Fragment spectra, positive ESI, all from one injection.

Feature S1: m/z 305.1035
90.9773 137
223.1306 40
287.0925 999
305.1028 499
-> C11H22NaO6S+; most likely C11H22O6S as [M+Na]+. No structure assigned. Estimated probability 0.98. Eluted at 3.5 min.
Peak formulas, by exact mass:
- 305.1028: C11H22NaO6S+ (precursor)
- 287.0925: C11H20NaO5S+ (loss of H2O)

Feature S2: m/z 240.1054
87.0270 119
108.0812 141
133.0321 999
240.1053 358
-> C12H18NO2S+; most likely C12H17NO2S as [M+H]+. No structure assigned. Likely class: Carboxylic acids and derivatives. Estimated probability 0.94. Eluted at 3.0 min.
Peak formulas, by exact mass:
- 240.1053: C12H18NO2S+ (precursor)
- 133.0321: C5H9O2S+ (loss of C7H9N)
- 108.0812: C7H10N+ (loss of C5H8O2S)
- 87.0270: C4H7S+ (loss of C8H11NO2)

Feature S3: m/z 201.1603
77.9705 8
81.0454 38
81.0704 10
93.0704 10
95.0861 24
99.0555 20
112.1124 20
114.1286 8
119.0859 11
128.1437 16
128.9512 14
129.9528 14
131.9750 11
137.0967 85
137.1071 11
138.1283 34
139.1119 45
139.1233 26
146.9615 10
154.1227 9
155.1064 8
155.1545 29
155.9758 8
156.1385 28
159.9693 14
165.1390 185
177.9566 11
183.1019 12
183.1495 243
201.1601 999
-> Composition C10H21N2O2+; not identified further. Estimated probability 0.92. Eluted at 3.5 min.
Peak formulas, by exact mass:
- 201.1601: C10H21N2O2+ (precursor)
- 183.1495: C10H19N2O+ (loss of H2O)
- 165.1390: C10H17N2+ (loss of 2 H2O)
- 156.1385: C9H18NO+ (loss of CH3NO)
- 155.1545: C9H19N2+ (loss of CH2O2)
- 139.1233: C8H15N2+ (loss of C2H6O2)
- 139.1119: C9H15O+ (loss of CH6N2O)
- 138.1283: C9H16N+ (loss of CH5NO2)
- 137.1071: C8H13N2+ (loss of C2H8O2)
- 137.0967: C9H13O+ (loss of CH8N2O)
- 128.1437: C8H18N+ (loss of C2H3NO2)
- 119.0859: C9H11+ (loss of CH10N2O2)
- 112.1124: C7H14N+ (loss of C3H7NO2)
- 99.0555: C4H7N2O+ (loss of C6H14O)
- 95.0861: C7H11+ (loss of C3H10N2O2)
- 93.0704: C7H9+ (loss of C3H12N2O2)
- 81.0704: C6H9+ (loss of C4H12N2O2)
- 81.0454: C4H5N2+ (loss of C6H16O2)

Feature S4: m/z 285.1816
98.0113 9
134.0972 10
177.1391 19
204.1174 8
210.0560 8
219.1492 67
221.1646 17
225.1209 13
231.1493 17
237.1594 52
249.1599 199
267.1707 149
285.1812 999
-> C14H25N2O4+; most likely C14H24N2O4 as [M+H]+. No structure assigned. Estimated probability 0.92. Eluted at 3.2 min.
Peak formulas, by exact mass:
- 285.1812: C14H25N2O4+ (precursor)
- 267.1707: C14H23N2O3+ (loss of H2O)
- 249.1599: C14H21N2O2+ (loss of 2 H2O)
- 237.1594: C13H21N2O2+ (loss of CH4O2)
- 231.1493: C14H19N2O+ (loss of 3 H2O)
- 221.1646: C13H21N2O+ (loss of CH2O2 + H2O)
- 219.1492: C13H19N2O+ (loss of CH6O3)
- 177.1391: C11H17N2+ (loss of C3H8O4)
- 134.0972: C9H12N+ (loss of C5H13NO4)
Ranked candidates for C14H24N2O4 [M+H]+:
- CC(C)(C)CCc1cn2c(n1)C(O)C(O)C(O)C2CO: 16%
- CCCCCCc1cnc(C(O)C(O)C(O)CO)cn1 (in silico): 3%
- not listed: 81%

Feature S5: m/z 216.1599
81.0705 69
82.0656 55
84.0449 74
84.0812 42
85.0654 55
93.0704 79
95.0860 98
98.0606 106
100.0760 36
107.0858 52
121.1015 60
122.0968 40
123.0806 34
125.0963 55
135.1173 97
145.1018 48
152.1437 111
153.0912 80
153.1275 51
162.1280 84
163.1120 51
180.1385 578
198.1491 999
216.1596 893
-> C11H22NO3+; most likely C11H21NO3 as [M+H]+. No structure assigned. Estimated probability 0.92. Eluted at 3.2 min.
Peak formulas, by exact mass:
- 216.1596: C11H22NO3+ (precursor)
- 198.1491: C11H20NO2+ (loss of H2O)
- 180.1385: C11H18NO+ (loss of 2 H2O)
- 163.1120: C11H15O+ (loss of 2 H2O + NH3)
- 162.1280: C11H16N+ (loss of 3 H2O)
- 153.1275: C10H17O+ (loss of CH5NO2)
- 153.0912: C9H13O2+ (loss of C2H9NO)
- 152.1437: C10H18N+ (loss of CH2O2 + H2O)
- 145.1018: C11H13+ (loss of H9NO3)
- 135.1173: C10H15+ (loss of CH7NO3)
- 125.0963: C8H13O+ (loss of C3H9NO2)
- 121.1015: C9H13+ (loss of C2H9NO3)
- 107.0858: C8H11+ (loss of C3H11NO3)
- 98.0606: C5H8NO+ (loss of C6H14O2)
- 95.0860: C7H11+ (loss of C4H11NO3)
- 93.0704: C7H9+ (loss of C4H13NO3)
- 85.0654: C5H9O+ (loss of C6H13NO2)
- 84.0812: C5H10N+ (loss of C6H12O3)
- 84.0449: C4H6NO+ (loss of C7H16O2)
- 82.0656: C5H8N+ (loss of C6H14O3)
- 81.0705: C6H9+ (loss of C5H13NO3)

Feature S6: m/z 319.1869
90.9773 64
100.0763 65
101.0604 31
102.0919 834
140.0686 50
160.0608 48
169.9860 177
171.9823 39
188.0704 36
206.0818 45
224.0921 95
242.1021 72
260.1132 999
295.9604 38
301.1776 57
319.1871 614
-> Tentative composition C14H27N2O6+. Estimated probability 0.67. Eluted at 0.3 min.
Peak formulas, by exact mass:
- 319.1871: C14H27N2O6+ (precursor)
- 301.1776: C14H25N2O5+ (loss of H2O)
- 260.1132: C11H18NO6+ (loss of C3H9N)
- 242.1021: C11H16NO5+ (loss of C3H11NO)
- 224.0921: C11H14NO4+ (loss of C3H13NO2)
- 206.0818: C11H12NO3+ (loss of C3H15NO3)
- 160.0608: C6H10NO4+ (loss of C8H17NO2)
- 102.0919: C5H12NO+
- 100.0763: C5H10NO+

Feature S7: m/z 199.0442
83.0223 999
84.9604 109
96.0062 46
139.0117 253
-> [M+Na]+ of C4H8N4O4: Allantoic acid, NC(=O)NC(NC(N)=O)C(=O)O, or an isomer much like it. Estimated probability 0.96. Eluted at 0.4 min.
Peak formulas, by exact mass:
- 139.0117: C3H4N2NaO3+ (loss of CH4N2O)
- 96.0062: C2H3NNaO2+ (loss of C2H5N3O2)
Ranked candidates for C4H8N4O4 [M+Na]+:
- Allantoic acid, NC(=O)NC(NC(N)=O)C(=O)O: 11%
- not listed: 89%

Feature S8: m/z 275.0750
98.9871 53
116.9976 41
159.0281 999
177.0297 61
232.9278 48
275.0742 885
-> Unassigned. Eluted at 0.4 min.

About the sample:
Sample origin: Mus musculus
MS platform: Q Exactive
Sample metadata: material: feces; extract: methanol-water (4:1); health: healthy; method: C18 reverse phase, positive ESI, Q Exactive
Study: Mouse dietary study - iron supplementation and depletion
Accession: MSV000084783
